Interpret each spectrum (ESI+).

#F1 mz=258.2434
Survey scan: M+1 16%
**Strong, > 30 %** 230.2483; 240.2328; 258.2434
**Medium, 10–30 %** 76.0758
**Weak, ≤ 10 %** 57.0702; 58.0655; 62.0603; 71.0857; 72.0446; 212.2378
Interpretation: Ion C15H32NO2+, likely [M+H]+ of C15H31NO2; structure open. Likely class: Carboxylic acids and derivatives. Estimated probability 0.92. Eluted at 1.1 min. Collision energy 30.
Possible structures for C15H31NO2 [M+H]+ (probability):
  CCCCCCCCCCCCN(C=O)CCO (in silico), p=20%
  not listed, p=80%
Annotated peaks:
  258.2434 precursor
  240.2328 C15H30NO+ (loss of H2O)
  230.2483 C14H32NO+ (loss of CO)
  212.2378 C14H30N+ (loss of CH2O2)
  76.0758 C3H10NO+
  72.0446 C3H6NO+
  71.0857 C5H11+
  62.0603 C2H8NO+
  58.0655 C3H8N+
  57.0702 C4H9+

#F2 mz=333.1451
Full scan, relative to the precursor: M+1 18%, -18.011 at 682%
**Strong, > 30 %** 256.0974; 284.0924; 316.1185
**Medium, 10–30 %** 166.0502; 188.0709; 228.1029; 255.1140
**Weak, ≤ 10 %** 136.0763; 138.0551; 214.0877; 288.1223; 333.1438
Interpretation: Ion C17H21N2O5+, likely [M+H]+ of C17H20N2O5; structure open. Estimated probability 0.78. Eluted at 1.1 min. Collision energy 30.
Annotated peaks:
  333.1438 precursor
  316.1185 C17H18NO5+ (loss of NH3)
  284.0924 C16H14NO4+ (loss of CH7NO)
  256.0974 C15H14NO3+ (loss of C2H7NO2)
  255.1140 C15H15N2O2+ (loss of C2H6O3)
  228.1029 C14H14NO2+
  214.0877 C13H12NO2+
  188.0709 C11H10NO2+
  166.0502 C8H8NO3+
  138.0551 C7H8NO2+
  136.0763 C8H10NO+

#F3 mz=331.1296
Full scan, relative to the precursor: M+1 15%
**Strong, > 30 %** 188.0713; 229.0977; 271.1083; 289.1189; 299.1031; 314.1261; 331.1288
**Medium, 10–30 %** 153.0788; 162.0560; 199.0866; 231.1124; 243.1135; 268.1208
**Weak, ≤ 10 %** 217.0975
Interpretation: Ion formula probably C17H19N2O5+. Estimated probability 0.78. Eluted at 1.1 min. Collision energy 30.
Annotated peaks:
  331.1288 precursor
  314.1261 C17H18N2O4+•
  299.1031 C16H15N2O4+ (loss of CH4O)
  289.1189 C15H17N2O4+ (loss of C2H2O)
  271.1083 C15H15N2O3+ (loss of C2H4O2)
  268.1208 C16H16N2O2+•
  243.1135 C14H15N2O2+ (loss of C3H4O3)
  229.0977 C13H13N2O2+
  217.0975 C12H13N2O2+
  199.0866 C12H11N2O+
  188.0713 C11H10NO2+
  162.0560 C9H8NO2+
  153.0788 C8H11NO2+•

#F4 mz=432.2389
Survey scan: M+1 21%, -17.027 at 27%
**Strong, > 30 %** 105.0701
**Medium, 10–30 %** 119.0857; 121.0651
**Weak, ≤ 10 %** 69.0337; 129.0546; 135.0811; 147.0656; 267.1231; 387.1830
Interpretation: Ion formula probably C24H34NO6+. Estimated probability 0.85. Eluted at 1.1 min. Collision energy 30.
Annotated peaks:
  267.1231 C14H19O5+
  147.0656 C6H11O4+
  135.0811 C9H11O+
  129.0546 C6H9O3+
  121.0651 C8H9O+
  119.0857 C9H11+
  105.0701 C8H9+
  69.0337 C4H5O+

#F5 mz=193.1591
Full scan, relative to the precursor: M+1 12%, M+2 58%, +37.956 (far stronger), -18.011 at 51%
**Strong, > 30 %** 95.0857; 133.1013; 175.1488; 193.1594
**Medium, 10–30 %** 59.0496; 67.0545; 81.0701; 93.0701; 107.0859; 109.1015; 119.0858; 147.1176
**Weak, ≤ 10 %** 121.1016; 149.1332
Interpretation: Composition C13H21O+; not identified further. Possibly formed in the source. Estimated probability 1.00. Eluted at 1.2 min. Collision energy 30.
Annotated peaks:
  193.1594 precursor
  175.1488 C13H19+ (loss of H2O)
  149.1332 C11H17+ (loss of C2H4O)
  147.1176 C11H15+ (loss of C2H6O)
  133.1013 C10H13+ (loss of C3H8O)
  121.1016 C9H13+ (loss of C4H8O)
  119.0858 C9H11+ (loss of C4H10O)
  109.1015 C8H13+ (loss of C5H8O)
  107.0859 C8H11+ (loss of C5H10O)
  95.0857 C7H11+ (loss of C6H10O)
  93.0701 C7H9+
  81.0701 C6H9+
  67.0545 C5H7+
  59.0496 C3H7O+

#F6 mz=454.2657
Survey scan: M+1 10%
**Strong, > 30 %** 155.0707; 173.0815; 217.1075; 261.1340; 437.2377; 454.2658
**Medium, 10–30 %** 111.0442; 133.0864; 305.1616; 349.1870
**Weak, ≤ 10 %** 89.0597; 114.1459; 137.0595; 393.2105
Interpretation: Ion C20H40NO10+, likely [M+NH4]+ of C20H36O10; structure open. Likely class: Carboxylic acids and derivatives. Estimated probability 0.97. Eluted at 1.2 min. Collision energy 30.
Possible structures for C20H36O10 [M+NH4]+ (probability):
  O=C1CCCCC(=O)OCCOCCOCCOCCOCCOCCOCCO1 (in silico), p=15%
  not listed, p=85%
Annotated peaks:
  454.2658 precursor
  349.1870 C16H29O8+
  261.1340 C12H21O6+
  217.1075 C10H17O5+
  173.0815 C8H13O4+
  155.0707 C8H11O3+
  137.0595 C8H9O2+
  133.0864 C6H13O3+
  111.0442 C6H7O2+
  89.0597 C4H9O2+

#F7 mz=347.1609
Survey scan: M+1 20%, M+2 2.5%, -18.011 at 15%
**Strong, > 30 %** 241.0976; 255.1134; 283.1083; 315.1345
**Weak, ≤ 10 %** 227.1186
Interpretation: Ion C18H23N2O5+, likely [M+H]+ of C18H22N2O5; structure open. Estimated probability 0.88. Eluted at 1.2 min. Collision energy 30.
Annotated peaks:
  315.1345 C17H19N2O4+ (loss of CH4O)
  283.1083 C16H15N2O3+ (loss of C2H8O2)
  255.1134 C15H15N2O2+ (loss of C3H8O3)
  241.0976 C14H13N2O2+
  227.1186 C14H15N2O+

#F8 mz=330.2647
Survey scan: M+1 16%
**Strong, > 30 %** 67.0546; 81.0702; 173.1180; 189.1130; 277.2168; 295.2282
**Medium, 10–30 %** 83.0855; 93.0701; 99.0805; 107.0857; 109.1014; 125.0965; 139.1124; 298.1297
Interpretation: Composition C18H36NO4+; not identified further. Estimated probability 1.00. Eluted at 1.2 min. Collision energy 30.
Annotated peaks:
  295.2282 C18H31O3+ (loss of H2O + NH3)
  277.2168 C18H29O2+ (loss of 2 H2O + NH3)
  189.1130 C9H17O4+
  173.1180 C9H17O3+
  139.1124 C9H15O+
  125.0965 C8H13O+
  109.1014 C8H13+
  107.0857 C8H11+
  99.0805 C6H11O+
  93.0701 C7H9+
  83.0855 C6H11+
  81.0702 C6H9+
  67.0546 C5H7+

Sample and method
MS platform: Thermo Q Exactive Plus Orbitrap
Run details: run type: pooled QC; method: HILIC, positive mode; material: Jejunum
Data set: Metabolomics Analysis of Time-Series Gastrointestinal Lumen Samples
